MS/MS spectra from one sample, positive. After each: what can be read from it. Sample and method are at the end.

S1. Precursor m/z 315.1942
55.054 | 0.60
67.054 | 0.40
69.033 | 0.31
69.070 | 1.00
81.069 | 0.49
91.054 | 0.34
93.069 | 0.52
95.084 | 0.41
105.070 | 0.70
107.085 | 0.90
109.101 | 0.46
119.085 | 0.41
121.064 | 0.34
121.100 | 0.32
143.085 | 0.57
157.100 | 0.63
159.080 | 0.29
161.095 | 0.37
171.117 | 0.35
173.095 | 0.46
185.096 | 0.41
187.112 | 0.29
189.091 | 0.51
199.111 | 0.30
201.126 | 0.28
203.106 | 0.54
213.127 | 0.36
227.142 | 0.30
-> Composition C20H27O3+; not identified further. It comes off at 7.9 min.
Peaks: 213.127 C15H17O+; 203.106 C13H15O2+; 199.111 C14H15O+; 189.091 C12H13O2+; 187.112 C13H15O+; 185.096 C13H13O+; 173.095 C12H13O+; 171.117 C13H15+; 161.095 C11H13O+; 159.080 C11H11O+; 157.100 C12H13+; 143.085 C11H11+; 121.064 C8H9O+; 119.085 C9H11+; 109.101 C8H13+; 107.085 C8H11+; 105.070 C8H9+; 93.069 C7H9+; 91.054 C7H7+; 81.069 C6H9+; 69.070 C5H9+; 69.033 C4H5O+; 67.054 C5H7+; 55.054 C4H7+

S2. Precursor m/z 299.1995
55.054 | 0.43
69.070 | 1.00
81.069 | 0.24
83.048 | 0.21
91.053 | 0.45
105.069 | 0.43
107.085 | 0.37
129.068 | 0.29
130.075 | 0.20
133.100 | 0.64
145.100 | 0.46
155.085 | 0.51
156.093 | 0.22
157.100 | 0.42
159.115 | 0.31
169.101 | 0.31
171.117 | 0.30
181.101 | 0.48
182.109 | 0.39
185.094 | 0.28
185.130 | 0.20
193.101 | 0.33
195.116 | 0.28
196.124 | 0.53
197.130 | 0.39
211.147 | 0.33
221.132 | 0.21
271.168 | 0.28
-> Composition C20H27O2+; not identified further. It comes off at 8.0 min.
Peaks: 271.168 C18H23O2+ (C2H4 lost); 221.132 C17H17+ (C3H10O2 lost); 196.124 C15H16+•; 195.116 C15H15+; 182.109 C14H14+•; 181.101 C14H13+; 171.117 C13H15+; 169.101 C13H13+; 156.093 C12H12+•; 155.085 C12H11+; 145.100 C11H13+; 107.085 C8H11+; 69.070 C5H9+; 55.054 C4H7+

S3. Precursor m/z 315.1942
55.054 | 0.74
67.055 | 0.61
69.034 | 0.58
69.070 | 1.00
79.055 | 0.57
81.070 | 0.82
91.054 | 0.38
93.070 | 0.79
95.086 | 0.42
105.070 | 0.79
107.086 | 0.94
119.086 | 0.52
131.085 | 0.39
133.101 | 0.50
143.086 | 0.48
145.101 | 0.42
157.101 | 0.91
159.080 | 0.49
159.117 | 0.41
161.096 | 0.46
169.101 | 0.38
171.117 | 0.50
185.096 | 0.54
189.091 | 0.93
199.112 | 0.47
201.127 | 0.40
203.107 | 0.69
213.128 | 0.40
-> Composition C20H27O3+; not identified further. It comes off at 8.0 min.
Peaks: 213.128 C15H17O+; 203.107 C13H15O2+; 201.127 C14H17O+; 199.112 C14H15O+; 189.091 C12H13O2+; 185.096 C13H13O+; 171.117 C13H15+; 169.101 C13H13+; 161.096 C11H13O+; 159.117 C12H15+; 159.080 C11H11O+; 157.101 C12H13+; 145.101 C11H13+; 143.086 C11H11+; 133.101 C10H13+; 119.086 C9H11+; 107.086 C8H11+; 105.070 C8H9+; 95.086 C7H11+; 93.070 C7H9+; 91.054 C7H7+; 81.070 C6H9+; 79.055 C6H7+; 69.070 C5H9+; 69.034 C4H5O+; 67.055 C5H7+; 55.054 C4H7+

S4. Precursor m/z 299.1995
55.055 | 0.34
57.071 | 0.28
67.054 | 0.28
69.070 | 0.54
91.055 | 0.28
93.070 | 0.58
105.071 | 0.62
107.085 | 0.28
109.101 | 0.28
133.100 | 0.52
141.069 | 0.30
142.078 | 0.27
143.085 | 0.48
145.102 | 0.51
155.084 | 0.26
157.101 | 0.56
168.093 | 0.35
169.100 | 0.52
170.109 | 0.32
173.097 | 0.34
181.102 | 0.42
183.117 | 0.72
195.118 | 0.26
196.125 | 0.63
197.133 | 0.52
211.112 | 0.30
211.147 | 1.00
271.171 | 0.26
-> Composition C20H27O2+; not identified further. It comes off at 8.0 min.
Peaks: 211.147 C16H19+ (C4H8O2 lost); 211.112 C15H15O+ (C5H12O lost); 197.133 C15H17+; 196.125 C15H16+•; 195.118 C15H15+; 183.117 C14H15+; 181.102 C14H13+; 173.097 C12H13O+; 170.109 C13H14+•; 168.093 C13H12+•; 157.101 C12H13+; 145.102 C11H13+; 143.085 C11H11+; 142.078 C11H10+•; 141.069 C11H9+; 133.100 C10H13+; 109.101 C8H13+; 107.085 C8H11+; 105.071 C8H9+; 93.070 C7H9+; 91.055 C7H7+; 69.070 C5H9+; 67.054 C5H7+; 55.055 C4H7+

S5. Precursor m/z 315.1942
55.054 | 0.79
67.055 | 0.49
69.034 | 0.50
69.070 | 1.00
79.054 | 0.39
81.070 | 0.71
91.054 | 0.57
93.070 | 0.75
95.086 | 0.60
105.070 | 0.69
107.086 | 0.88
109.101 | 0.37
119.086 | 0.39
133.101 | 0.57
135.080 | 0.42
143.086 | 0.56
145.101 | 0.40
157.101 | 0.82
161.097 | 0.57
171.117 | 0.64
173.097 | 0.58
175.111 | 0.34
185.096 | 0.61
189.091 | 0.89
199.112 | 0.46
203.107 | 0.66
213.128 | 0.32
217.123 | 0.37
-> Composition C20H27O3+; not identified further. It comes off at 8.0 min.
Peaks: 217.123 C14H17O2+ (C6H10O lost); 213.128 C15H17O+; 203.107 C13H15O2+; 199.112 C14H15O+; 189.091 C12H13O2+; 185.096 C13H13O+; 175.111 C12H15O+; 173.097 C12H13O+; 171.117 C13H15+; 161.097 C11H13O+; 157.101 C12H13+; 145.101 C11H13+; 143.086 C11H11+; 135.080 C9H11O+; 133.101 C10H13+; 119.086 C9H11+; 109.101 C8H13+; 107.086 C8H11+; 105.070 C8H9+; 95.086 C7H11+; 93.070 C7H9+; 91.054 C7H7+; 81.070 C6H9+; 79.054 C6H7+; 69.070 C5H9+; 69.034 C4H5O+; 67.055 C5H7+; 55.054 C4H7+

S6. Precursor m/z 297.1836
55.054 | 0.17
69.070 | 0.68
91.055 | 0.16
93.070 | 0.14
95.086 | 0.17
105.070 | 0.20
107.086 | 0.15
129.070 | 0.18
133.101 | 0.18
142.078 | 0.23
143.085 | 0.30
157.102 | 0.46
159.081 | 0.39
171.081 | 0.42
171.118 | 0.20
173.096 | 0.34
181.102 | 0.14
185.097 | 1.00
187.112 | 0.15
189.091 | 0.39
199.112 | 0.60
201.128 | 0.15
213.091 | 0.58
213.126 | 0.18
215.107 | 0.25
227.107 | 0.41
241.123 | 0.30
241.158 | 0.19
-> Best ion formula, uncertain: C20H25O2+. It comes off at 8.0 min.
Peaks: 241.158 C17H21O+ (C3H4O lost); 241.123 C16H17O2+ (C4H8 lost); 227.107 C15H15O2+ (C5H10 lost); 215.107 C14H15O2+ (C6H10 lost); 213.091 C14H13O2+ (C6H12 lost); 201.128 C14H17O+ (C6H8O lost); 199.112 C14H15O+ (C6H10O lost); 189.091 C12H13O2+; 187.112 C13H15O+; 185.097 C13H13O+; 181.102 C14H13+; 173.096 C12H13O+; 171.118 C13H15+; 171.081 C12H11O+; 159.081 C11H11O+; 157.102 C12H13+; 143.085 C11H11+; 142.078 C11H10+•; 133.101 C10H13+; 129.070 C10H9+; 107.086 C8H11+; 105.070 C8H9+; 95.086 C7H11+; 93.070 C7H9+; 91.055 C7H7+; 69.070 C5H9+; 55.054 C4H7+

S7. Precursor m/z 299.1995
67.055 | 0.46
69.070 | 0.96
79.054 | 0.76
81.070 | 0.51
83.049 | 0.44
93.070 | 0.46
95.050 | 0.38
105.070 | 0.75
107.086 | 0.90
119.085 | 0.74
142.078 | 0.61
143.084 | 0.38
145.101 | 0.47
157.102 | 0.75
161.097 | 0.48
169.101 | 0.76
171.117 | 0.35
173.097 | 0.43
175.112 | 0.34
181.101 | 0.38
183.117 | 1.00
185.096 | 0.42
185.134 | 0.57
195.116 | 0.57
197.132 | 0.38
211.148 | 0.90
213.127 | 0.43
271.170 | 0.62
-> Composition C20H27O2+; not identified further. It comes off at 8.0 min.
Peaks: 271.170 C18H23O2+ (C2H4 lost); 213.127 C15H17O+ (C5H10O lost); 211.148 C16H19+ (C4H8O2 lost); 197.132 C15H17+; 185.134 C14H17+; 185.096 C13H13O+; 183.117 C14H15+; 181.101 C14H13+; 175.112 C12H15O+; 171.117 C13H15+; 169.101 C13H13+; 157.102 C12H13+; 145.101 C11H13+; 142.078 C11H10+•; 119.085 C9H11+; 107.086 C8H11+; 105.070 C8H9+; 95.050 C6H7O+; 93.070 C7H9+; 83.049 C5H7O+; 81.070 C6H9+; 79.054 C6H7+; 69.070 C5H9+; 67.055 C5H7+

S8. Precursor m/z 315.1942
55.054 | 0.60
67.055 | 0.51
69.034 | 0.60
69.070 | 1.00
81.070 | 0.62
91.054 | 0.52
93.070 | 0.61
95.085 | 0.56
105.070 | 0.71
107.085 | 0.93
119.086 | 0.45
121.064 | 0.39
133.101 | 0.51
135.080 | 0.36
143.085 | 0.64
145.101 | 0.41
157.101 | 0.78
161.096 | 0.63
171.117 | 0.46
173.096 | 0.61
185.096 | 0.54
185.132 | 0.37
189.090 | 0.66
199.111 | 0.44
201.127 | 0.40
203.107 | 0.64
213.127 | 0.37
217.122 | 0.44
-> Composition C20H27O3+; not identified further. It comes off at 8.0 min.
Peaks: 217.122 C14H17O2+ (C6H10O lost); 213.127 C15H17O+; 203.107 C13H15O2+; 201.127 C14H17O+; 199.111 C14H15O+; 189.090 C12H13O2+; 185.132 C14H17+; 185.096 C13H13O+; 173.096 C12H13O+; 171.117 C13H15+; 161.096 C11H13O+; 157.101 C12H13+; 145.101 C11H13+; 143.085 C11H11+; 135.080 C9H11O+; 133.101 C10H13+; 121.064 C8H9O+; 119.086 C9H11+; 107.085 C8H11+; 105.070 C8H9+; 95.085 C7H11+; 93.070 C7H9+; 91.054 C7H7+; 81.070 C6H9+; 69.070 C5H9+; 69.034 C4H5O+; 67.055 C5H7+; 55.054 C4H7+

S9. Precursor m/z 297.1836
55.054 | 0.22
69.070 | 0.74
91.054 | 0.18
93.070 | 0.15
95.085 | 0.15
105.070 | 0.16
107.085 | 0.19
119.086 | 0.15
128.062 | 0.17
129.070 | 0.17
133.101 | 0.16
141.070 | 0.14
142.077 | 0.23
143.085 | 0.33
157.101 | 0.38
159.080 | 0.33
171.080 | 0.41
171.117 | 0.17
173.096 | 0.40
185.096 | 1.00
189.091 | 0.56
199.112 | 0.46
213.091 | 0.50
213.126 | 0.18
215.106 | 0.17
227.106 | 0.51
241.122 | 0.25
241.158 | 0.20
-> Best ion formula, uncertain: C20H25O2+. It comes off at 8.0 min.
Peaks: 241.158 C17H21O+ (C3H4O lost); 241.122 C16H17O2+ (C4H8 lost); 227.106 C15H15O2+ (C5H10 lost); 213.091 C14H13O2+ (C6H12 lost); 199.112 C14H15O+ (C6H10O lost); 189.091 C12H13O2+; 185.096 C13H13O+; 173.096 C12H13O+; 171.117 C13H15+; 171.080 C12H11O+; 159.080 C11H11O+; 157.101 C12H13+; 143.085 C11H11+; 142.077 C11H10+•; 141.070 C11H9+; 133.101 C10H13+; 129.070 C10H9+; 128.062 C10H8+•; 119.086 C9H11+; 107.085 C8H11+; 105.070 C8H9+; 95.085 C7H11+; 93.070 C7H9+; 91.054 C7H7+; 69.070 C5H9+; 55.054 C4H7+

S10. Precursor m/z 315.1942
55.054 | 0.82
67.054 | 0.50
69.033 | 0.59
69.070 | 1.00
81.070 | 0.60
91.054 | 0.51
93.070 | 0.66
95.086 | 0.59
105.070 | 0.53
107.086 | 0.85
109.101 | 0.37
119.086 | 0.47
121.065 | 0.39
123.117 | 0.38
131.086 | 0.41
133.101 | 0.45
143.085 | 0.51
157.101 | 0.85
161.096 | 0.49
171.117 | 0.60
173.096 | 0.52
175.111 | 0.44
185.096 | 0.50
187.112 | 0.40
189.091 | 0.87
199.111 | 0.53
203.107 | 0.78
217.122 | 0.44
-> Composition C20H27O3+; not identified further. It comes off at 8.0 min.
Peaks: 217.122 C14H17O2+ (C6H10O lost); 203.107 C13H15O2+; 199.111 C14H15O+; 189.091 C12H13O2+; 187.112 C13H15O+; 185.096 C13H13O+; 175.111 C12H15O+; 173.096 C12H13O+; 171.117 C13H15+; 161.096 C11H13O+; 157.101 C12H13+; 143.085 C11H11+; 133.101 C10H13+; 131.086 C10H11+; 123.117 C9H15+; 121.065 C8H9O+; 119.086 C9H11+; 109.101 C8H13+; 107.086 C8H11+; 105.070 C8H9+; 95.086 C7H11+; 93.070 C7H9+; 91.054 C7H7+; 81.070 C6H9+; 69.070 C5H9+; 69.033 C4H5O+; 67.054 C5H7+; 55.054 C4H7+

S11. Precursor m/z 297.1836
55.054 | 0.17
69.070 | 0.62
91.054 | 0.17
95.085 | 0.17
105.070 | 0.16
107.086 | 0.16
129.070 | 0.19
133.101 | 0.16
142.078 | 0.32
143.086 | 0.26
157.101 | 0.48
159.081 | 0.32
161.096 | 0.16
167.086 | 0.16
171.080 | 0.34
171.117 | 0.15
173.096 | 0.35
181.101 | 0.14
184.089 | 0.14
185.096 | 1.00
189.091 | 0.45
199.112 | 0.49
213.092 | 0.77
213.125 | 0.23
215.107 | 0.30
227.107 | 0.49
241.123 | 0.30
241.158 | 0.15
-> Best ion formula, uncertain: C20H25O2+. It comes off at 8.0 min.
Peaks: 241.158 C17H21O+ (C3H4O lost); 241.123 C16H17O2+ (C4H8 lost); 227.107 C15H15O2+ (C5H10 lost); 215.107 C14H15O2+ (C6H10 lost); 213.092 C14H13O2+ (C6H12 lost); 199.112 C14H15O+ (C6H10O lost); 189.091 C12H13O2+; 185.096 C13H13O+; 184.089 C13H12O+•; 181.101 C14H13+; 173.096 C12H13O+; 171.117 C13H15+; 171.080 C12H11O+; 167.086 C13H11+; 161.096 C11H13O+; 159.081 C11H11O+; 157.101 C12H13+; 143.086 C11H11+; 142.078 C11H10+•; 133.101 C10H13+; 129.070 C10H9+; 107.086 C8H11+; 105.070 C8H9+; 95.085 C7H11+; 91.054 C7H7+; 69.070 C5H9+; 55.054 C4H7+

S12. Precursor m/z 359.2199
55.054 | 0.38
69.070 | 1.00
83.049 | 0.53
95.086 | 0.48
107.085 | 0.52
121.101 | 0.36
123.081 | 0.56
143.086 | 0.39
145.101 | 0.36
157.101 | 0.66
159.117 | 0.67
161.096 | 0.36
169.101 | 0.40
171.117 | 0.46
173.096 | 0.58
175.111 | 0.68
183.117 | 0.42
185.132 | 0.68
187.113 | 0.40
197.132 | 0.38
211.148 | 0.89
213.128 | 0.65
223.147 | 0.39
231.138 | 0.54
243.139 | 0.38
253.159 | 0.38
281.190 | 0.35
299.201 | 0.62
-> Composition C22H31O4+; not identified further. It comes off at 8.0 min.
Peaks: 299.201 C20H27O2+ (C2H4O2 lost); 281.190 C20H25O+ (C2H6O3 lost); 253.159 C18H21O+; 243.139 C16H19O2+; 231.138 C15H19O2+; 223.147 C17H19+; 213.128 C15H17O+; 211.148 C16H19+; 197.132 C15H17+; 187.113 C13H15O+; 185.132 C14H17+; 183.117 C14H15+; 175.111 C12H15O+; 173.096 C12H13O+; 171.117 C13H15+; 169.101 C13H13+; 161.096 C11H13O+; 159.117 C12H15+; 157.101 C12H13+; 145.101 C11H13+; 143.086 C11H11+; 123.081 C8H11O+; 121.101 C9H13+; 107.085 C8H11+; 95.086 C7H11+; 83.049 C5H7O+; 69.070 C5H9+; 55.054 C4H7+

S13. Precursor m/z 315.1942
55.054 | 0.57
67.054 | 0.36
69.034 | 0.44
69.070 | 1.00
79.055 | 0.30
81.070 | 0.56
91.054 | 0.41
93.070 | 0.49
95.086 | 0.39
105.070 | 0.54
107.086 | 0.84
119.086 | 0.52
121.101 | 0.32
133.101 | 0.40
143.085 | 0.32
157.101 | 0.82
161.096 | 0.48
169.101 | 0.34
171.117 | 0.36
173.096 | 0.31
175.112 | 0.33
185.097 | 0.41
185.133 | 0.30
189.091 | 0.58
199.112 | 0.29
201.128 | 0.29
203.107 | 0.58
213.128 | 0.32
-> Ion C20H27O3+, likely [M+H]+ of C20H26O3; structure open. It comes off at 8.0 min.
Peaks: 213.128 C15H17O+; 203.107 C13H15O2+; 201.128 C14H17O+; 199.112 C14H15O+; 189.091 C12H13O2+; 185.133 C14H17+; 185.097 C13H13O+; 175.112 C12H15O+; 173.096 C12H13O+; 171.117 C13H15+; 169.101 C13H13+; 161.096 C11H13O+; 157.101 C12H13+; 143.085 C11H11+; 133.101 C10H13+; 121.101 C9H13+; 119.086 C9H11+; 107.086 C8H11+; 105.070 C8H9+; 95.086 C7H11+; 93.070 C7H9+; 91.054 C7H7+; 81.070 C6H9+; 79.055 C6H7+; 69.070 C5H9+; 69.034 C4H5O+; 67.054 C5H7+; 55.054 C4H7+

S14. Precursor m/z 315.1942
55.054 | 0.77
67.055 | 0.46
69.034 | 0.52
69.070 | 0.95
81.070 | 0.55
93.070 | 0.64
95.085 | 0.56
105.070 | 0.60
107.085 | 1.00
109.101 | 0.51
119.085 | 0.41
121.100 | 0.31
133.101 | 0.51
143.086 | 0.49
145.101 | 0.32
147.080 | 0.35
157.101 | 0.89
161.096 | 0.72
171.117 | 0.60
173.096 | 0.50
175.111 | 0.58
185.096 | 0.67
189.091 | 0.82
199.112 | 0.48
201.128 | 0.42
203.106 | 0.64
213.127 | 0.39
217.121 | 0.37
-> Composition C20H27O3+; not identified further. It comes off at 8.1 min.
Peaks: 217.121 C14H17O2+ (C6H10O lost); 213.127 C15H17O+; 203.106 C13H15O2+; 201.128 C14H17O+; 199.112 C14H15O+; 189.091 C12H13O2+; 185.096 C13H13O+; 175.111 C12H15O+; 173.096 C12H13O+; 171.117 C13H15+; 161.096 C11H13O+; 157.101 C12H13+; 147.080 C10H11O+; 145.101 C11H13+; 143.086 C11H11+; 133.101 C10H13+; 121.100 C9H13+; 119.085 C9H11+; 109.101 C8H13+; 107.085 C8H11+; 105.070 C8H9+; 95.085 C7H11+; 93.070 C7H9+; 81.070 C6H9+; 69.070 C5H9+; 69.034 C4H5O+; 67.055 C5H7+; 55.054 C4H7+

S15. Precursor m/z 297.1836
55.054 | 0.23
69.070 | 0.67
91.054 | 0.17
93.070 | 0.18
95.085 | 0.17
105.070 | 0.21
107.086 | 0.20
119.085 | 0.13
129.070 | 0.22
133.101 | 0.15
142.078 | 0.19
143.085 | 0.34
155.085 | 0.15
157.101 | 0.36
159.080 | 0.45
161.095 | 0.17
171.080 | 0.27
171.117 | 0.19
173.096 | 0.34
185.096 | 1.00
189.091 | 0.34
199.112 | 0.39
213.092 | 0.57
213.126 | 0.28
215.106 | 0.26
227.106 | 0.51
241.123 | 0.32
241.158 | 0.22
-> Best ion formula, uncertain: C20H25O2+. It comes off at 8.1 min.
Peaks: 241.158 C17H21O+ (C3H4O lost); 241.123 C16H17O2+ (C4H8 lost); 227.106 C15H15O2+ (C5H10 lost); 215.106 C14H15O2+ (C6H10 lost); 213.092 C14H13O2+ (C6H12 lost); 199.112 C14H15O+ (C6H10O lost); 189.091 C12H13O2+; 185.096 C13H13O+; 173.096 C12H13O+; 171.117 C13H15+; 171.080 C12H11O+; 161.095 C11H13O+; 159.080 C11H11O+; 157.101 C12H13+; 155.085 C12H11+; 143.085 C11H11+; 142.078 C11H10+•; 133.101 C10H13+; 129.070 C10H9+; 119.085 C9H11+; 107.086 C8H11+; 105.070 C8H9+; 95.085 C7H11+; 93.070 C7H9+; 91.054 C7H7+; 69.070 C5H9+; 55.054 C4H7+

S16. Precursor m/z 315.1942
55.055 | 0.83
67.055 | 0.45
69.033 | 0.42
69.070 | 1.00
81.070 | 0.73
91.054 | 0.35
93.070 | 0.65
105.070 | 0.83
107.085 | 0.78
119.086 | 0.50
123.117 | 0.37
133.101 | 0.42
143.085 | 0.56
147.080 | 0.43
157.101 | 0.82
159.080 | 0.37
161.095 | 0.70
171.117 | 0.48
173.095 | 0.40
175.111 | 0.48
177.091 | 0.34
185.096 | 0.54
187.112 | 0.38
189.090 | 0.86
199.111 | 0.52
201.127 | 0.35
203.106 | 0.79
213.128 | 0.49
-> Composition C20H27O3+; not identified further. It comes off at 8.1 min.
Peaks: 213.128 C15H17O+; 203.106 C13H15O2+; 201.127 C14H17O+; 187.112 C13H15O+; 185.096 C13H13O+; 177.091 C11H13O2+; 175.111 C12H15O+; 171.117 C13H15+; 161.095 C11H13O+; 159.080 C11H11O+; 157.101 C12H13+; 147.080 C10H11O+; 133.101 C10H13+; 123.117 C9H15+; 119.086 C9H11+; 107.085 C8H11+; 105.070 C8H9+; 93.070 C7H9+; 91.054 C7H7+; 81.070 C6H9+; 69.070 C5H9+; 69.033 C4H5O+; 67.055 C5H7+; 55.055 C4H7+
Possible structures for C20H26O3 [M+H]+ (probability): Sikkimenoid E from S.guyanensis, C=C1CCC2C(C3C(C)C(=O)C4=C(C(=O)C(C)C4O)C13)C2(C)C, p=20%; CC1=CC2CC(C)C3CCC(C)C4(C1)C(=O)C(O)=C(C)C(=O)C234, p=5%; not listed, p=75%

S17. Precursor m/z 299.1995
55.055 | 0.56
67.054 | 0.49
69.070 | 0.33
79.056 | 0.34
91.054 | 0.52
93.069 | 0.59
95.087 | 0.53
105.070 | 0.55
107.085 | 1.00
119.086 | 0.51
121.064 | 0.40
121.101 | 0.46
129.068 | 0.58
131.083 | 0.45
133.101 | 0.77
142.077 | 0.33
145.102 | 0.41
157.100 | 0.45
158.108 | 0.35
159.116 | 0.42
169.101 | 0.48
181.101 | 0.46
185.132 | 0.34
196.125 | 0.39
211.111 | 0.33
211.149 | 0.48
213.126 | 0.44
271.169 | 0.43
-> Composition C20H27O2+; not identified further. It comes off at 8.1 min.
Peaks: 271.169 C18H23O2+ (C2H4 lost); 211.149 C16H19+ (C4H8O2 lost); 211.111 C15H15O+ (C5H12O lost); 196.125 C15H16+•; 185.132 C14H17+; 181.101 C14H13+; 169.101 C13H13+; 159.116 C12H15+; 145.102 C11H13+; 133.101 C10H13+; 121.101 C9H13+; 121.064 C8H9O+; 119.086 C9H11+; 107.085 C8H11+; 105.070 C8H9+; 93.069 C7H9+; 91.054 C7H7+; 69.070 C5H9+; 67.054 C5H7+; 55.055 C4H7+

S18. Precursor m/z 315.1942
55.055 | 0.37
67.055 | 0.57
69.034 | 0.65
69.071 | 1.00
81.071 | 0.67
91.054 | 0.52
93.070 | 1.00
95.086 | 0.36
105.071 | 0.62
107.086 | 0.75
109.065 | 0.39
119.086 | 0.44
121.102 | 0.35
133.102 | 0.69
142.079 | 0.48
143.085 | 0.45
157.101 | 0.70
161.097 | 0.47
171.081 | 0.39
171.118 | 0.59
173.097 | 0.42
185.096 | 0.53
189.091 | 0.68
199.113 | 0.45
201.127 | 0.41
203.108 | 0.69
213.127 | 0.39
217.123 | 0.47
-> Composition C20H27O3+; not identified further. It comes off at 8.1 min.
Peaks: 217.123 C14H17O2+ (C6H10O lost); 213.127 C15H17O+; 201.127 C14H17O+; 189.091 C12H13O2+; 185.096 C13H13O+; 173.097 C12H13O+; 171.118 C13H15+; 171.081 C12H11O+; 161.097 C11H13O+; 157.101 C12H13+; 143.085 C11H11+; 142.079 C11H10+•; 133.102 C10H13+; 121.102 C9H13+; 119.086 C9H11+; 109.065 C7H9O+; 107.086 C8H11+; 105.071 C8H9+; 95.086 C7H11+; 93.070 C7H9+; 91.054 C7H7+; 81.071 C6H9+; 69.071 C5H9+; 69.034 C4H5O+; 67.055 C5H7+; 55.055 C4H7+

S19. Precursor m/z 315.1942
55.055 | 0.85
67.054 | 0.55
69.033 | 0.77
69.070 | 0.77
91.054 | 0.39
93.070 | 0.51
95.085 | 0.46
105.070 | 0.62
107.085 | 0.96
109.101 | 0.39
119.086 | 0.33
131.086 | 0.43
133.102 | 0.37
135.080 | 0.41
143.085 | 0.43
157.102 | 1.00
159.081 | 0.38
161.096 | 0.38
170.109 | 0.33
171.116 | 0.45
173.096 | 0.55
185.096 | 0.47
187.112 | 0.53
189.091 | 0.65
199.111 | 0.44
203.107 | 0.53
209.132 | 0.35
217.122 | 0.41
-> Composition C20H27O3+; not identified further. It comes off at 8.1 min.
Peaks: 217.122 C14H17O2+ (C6H10O lost); 209.132 C16H17+; 203.107 C13H15O2+; 199.111 C14H15O+; 189.091 C12H13O2+; 187.112 C13H15O+; 185.096 C13H13O+; 173.096 C12H13O+; 171.116 C13H15+; 170.109 C13H14+•; 161.096 C11H13O+; 159.081 C11H11O+; 157.102 C12H13+; 143.085 C11H11+; 135.080 C9H11O+; 133.102 C10H13+; 131.086 C10H11+; 119.086 C9H11+; 109.101 C8H13+; 107.085 C8H11+; 105.070 C8H9+; 95.085 C7H11+; 93.070 C7H9+; 91.054 C7H7+; 69.070 C5H9+; 69.033 C4H5O+; 67.054 C5H7+; 55.055 C4H7+

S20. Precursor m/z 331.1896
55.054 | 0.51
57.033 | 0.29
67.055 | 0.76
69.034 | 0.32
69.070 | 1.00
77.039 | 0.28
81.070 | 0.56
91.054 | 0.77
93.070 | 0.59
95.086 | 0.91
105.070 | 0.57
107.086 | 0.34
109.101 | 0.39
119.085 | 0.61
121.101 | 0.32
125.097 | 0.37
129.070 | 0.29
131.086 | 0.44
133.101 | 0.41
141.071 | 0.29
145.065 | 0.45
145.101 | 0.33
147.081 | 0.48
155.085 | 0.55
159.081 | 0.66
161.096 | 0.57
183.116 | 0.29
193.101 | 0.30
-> Ion C20H27O4+, likely [M+H]+ of C20H26O4; structure open. It comes off at 8.1 min.
Peaks: 183.116 C14H15+; 161.096 C11H13O+; 159.081 C11H11O+; 155.085 C12H11+; 147.081 C10H11O+; 145.101 C11H13+; 145.065 C10H9O+; 141.071 C11H9+; 133.101 C10H13+; 131.086 C10H11+; 129.070 C10H9+; 125.097 C8H13O+; 121.101 C9H13+; 119.085 C9H11+; 109.101 C8H13+; 107.086 C8H11+; 105.070 C8H9+; 95.086 C7H11+; 93.070 C7H9+; 91.054 C7H7+; 81.070 C6H9+; 77.039 C6H5+; 69.070 C5H9+; 69.034 C4H5O+; 67.055 C5H7+; 57.033 C3H5O+; 55.054 C4H7+

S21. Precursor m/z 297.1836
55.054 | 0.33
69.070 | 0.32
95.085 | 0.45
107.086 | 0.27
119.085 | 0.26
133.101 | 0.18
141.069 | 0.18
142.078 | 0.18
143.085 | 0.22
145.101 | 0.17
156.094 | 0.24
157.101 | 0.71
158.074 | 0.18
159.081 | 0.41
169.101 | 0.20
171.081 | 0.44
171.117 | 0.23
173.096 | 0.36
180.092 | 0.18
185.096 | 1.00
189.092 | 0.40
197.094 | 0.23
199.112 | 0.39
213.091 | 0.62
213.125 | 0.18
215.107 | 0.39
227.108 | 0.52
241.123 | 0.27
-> Best ion formula, uncertain: C20H25O2+. It comes off at 8.1 min.
Peaks: 241.123 C16H17O2+ (C4H8 lost); 227.108 C15H15O2+ (C5H10 lost); 215.107 C14H15O2+ (C6H10 lost); 213.091 C14H13O2+ (C6H12 lost); 199.112 C14H15O+ (C6H10O lost); 189.092 C12H13O2+; 185.096 C13H13O+; 173.096 C12H13O+; 171.117 C13H15+; 171.081 C12H11O+; 169.101 C13H13+; 159.081 C11H11O+; 157.101 C12H13+; 156.094 C12H12+•; 145.101 C11H13+; 143.085 C11H11+; 142.078 C11H10+•; 141.069 C11H9+; 133.101 C10H13+; 119.085 C9H11+; 107.086 C8H11+; 95.085 C7H11+; 69.070 C5H9+; 55.054 C4H7+

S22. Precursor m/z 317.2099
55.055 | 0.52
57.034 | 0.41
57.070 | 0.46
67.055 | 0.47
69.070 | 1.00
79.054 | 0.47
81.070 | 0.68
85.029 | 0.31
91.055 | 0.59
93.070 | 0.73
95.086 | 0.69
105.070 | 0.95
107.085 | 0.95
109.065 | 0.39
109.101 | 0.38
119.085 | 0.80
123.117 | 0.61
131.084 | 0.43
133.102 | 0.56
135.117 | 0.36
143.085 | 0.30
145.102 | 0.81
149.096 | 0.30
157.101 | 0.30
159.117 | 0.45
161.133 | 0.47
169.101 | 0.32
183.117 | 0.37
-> Ion C20H29O3+, likely [M+H]+ of C20H28O3; structure open. It comes off at 8.1 min.
Peaks: 183.117 C14H15+; 169.101 C13H13+; 161.133 C12H17+; 159.117 C12H15+; 157.101 C12H13+; 149.096 C10H13O+; 145.102 C11H13+; 143.085 C11H11+; 135.117 C10H15+; 133.102 C10H13+; 123.117 C9H15+; 119.085 C9H11+; 109.101 C8H13+; 109.065 C7H9O+; 107.085 C8H11+; 105.070 C8H9+; 95.086 C7H11+; 93.070 C7H9+; 91.055 C7H7+; 85.029 C4H5O2+; 81.070 C6H9+; 79.054 C6H7+; 69.070 C5H9+; 67.055 C5H7+; 57.070 C4H9+; 57.034 C3H5O+; 55.055 C4H7+
Possible structures for C20H28O3 [M+H]+ (probability): C=CC1(C)CC2CCC3C(C)(C(=O)O)CCCC3(C)C2=CC1=O, p=20%; hydroxyretinoate, CC(C=CC1=C(C)C(O)CCC1(C)C)=CC=CC(C)=CC(=O)O, p=13%; CC(C)c1ccc2c(c1)C(O)CC1C(C)(C(=O)O)CCCC21C, p=9%; not listed, p=58%

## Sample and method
Source: Sandwithia guyanensis
Mass spectrometer: 6520 Quadrupole Time-of-Flight LC/MS
Study design: Untargeted LC-MS/MS profiling of a Sandwithia guyanensis bark extract and its chromatographic fractions. The runs are fractions of one extract, so no group comparison is designed.
Preparation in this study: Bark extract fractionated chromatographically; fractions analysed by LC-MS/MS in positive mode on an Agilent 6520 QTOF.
Material: bark
Fraction: F9
Project: Sandwithia guyanensis extract and fractions
Tags: Sandwithia, Euphorbiaceae
MassIVE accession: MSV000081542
